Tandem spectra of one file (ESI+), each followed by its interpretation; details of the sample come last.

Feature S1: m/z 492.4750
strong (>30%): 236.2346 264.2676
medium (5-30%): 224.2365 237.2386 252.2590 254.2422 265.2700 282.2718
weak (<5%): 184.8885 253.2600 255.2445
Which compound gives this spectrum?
Level 3: Cer 32:1;O2 | C32H63NO3 | [M+H-H2O]+. tR 537 s.
Peaks:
  m/z 264.2676 C18H34N+
  m/z 236.2346 C16H30N+
  m/z 224.2365 C15H30N+

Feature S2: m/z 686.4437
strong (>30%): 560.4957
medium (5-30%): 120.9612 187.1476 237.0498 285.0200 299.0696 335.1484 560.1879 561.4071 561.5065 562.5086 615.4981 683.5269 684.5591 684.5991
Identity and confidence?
Unassigned. tR 570 s.

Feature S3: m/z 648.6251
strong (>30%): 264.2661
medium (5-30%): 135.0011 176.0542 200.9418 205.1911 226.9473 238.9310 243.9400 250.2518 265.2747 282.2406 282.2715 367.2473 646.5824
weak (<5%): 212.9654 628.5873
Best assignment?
[M+H]+ of Cer 42:2;O2, C42H81NO3. tR 632 s.
Peaks:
  m/z 282.2406 C17H32NO2+
  m/z 264.2661 C18H34N+
  m/z 250.2518 C17H32N+

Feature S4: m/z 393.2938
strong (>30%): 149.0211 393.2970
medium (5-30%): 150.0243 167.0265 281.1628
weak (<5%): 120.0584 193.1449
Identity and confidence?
C22H42NaO4+; most likely C22H42O4 as [M+Na]+. No structure assigned. tR 492 s.
Candidates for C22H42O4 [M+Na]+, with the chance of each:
  Di(2-ethylhexyl) adipate, CCCCC(CC)COC(=O)CCCCC(=O)OCC(CC)CCCC 0.30
  Dioctyl adipate, CCCCCCCCOC(=O)CCCCC(=O)OCCCCCCCC 0.21
  none of these 0.49

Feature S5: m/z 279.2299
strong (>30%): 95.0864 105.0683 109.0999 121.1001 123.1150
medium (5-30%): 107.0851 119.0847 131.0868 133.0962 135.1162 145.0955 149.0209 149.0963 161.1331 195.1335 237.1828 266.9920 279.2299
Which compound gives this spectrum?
The ion is C18H31O2+. tR 417 s.
Peaks:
  m/z 279.2299 C18H31O2+ precursor
  m/z 237.1828 C15H25O2+
  m/z 161.1331 C12H17+
  m/z 149.0963 C10H13O+
  m/z 135.1162 C10H15+
  m/z 123.1150 C9H15+
  m/z 121.1001 C9H13+
  m/z 119.0847 C9H11+
  m/z 109.0999 C8H13+
  m/z 107.0851 C8H11+
  m/z 105.0683 C8H9+
  m/z 95.0864 C7H11+

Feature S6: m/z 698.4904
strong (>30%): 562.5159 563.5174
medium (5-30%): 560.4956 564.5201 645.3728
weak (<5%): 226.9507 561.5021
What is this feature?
Unknown. tR 576 s.

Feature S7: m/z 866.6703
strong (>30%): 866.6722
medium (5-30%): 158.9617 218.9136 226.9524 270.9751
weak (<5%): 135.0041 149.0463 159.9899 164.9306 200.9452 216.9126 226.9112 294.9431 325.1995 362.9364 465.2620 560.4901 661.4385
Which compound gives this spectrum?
Not annotated. tR 588 s.

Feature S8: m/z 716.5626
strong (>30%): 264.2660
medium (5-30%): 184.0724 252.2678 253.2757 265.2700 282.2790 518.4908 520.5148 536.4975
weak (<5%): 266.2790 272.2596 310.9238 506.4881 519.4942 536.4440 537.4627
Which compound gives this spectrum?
C40H78NO9+; most likely C40H77NO9 as [M+H]+. No structure assigned. tR 512 s.
Peaks:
  m/z 536.4975 C34H66NO3+
  m/z 518.4908 C34H64NO2+
  m/z 506.4881 C33H64NO2+
  m/z 282.2790 C18H36NO+
  m/z 264.2660 C18H34N+
  m/z 252.2678 C17H34N+

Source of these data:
Source given for the study: animalia
Mass spectrometer: maXis
Preparation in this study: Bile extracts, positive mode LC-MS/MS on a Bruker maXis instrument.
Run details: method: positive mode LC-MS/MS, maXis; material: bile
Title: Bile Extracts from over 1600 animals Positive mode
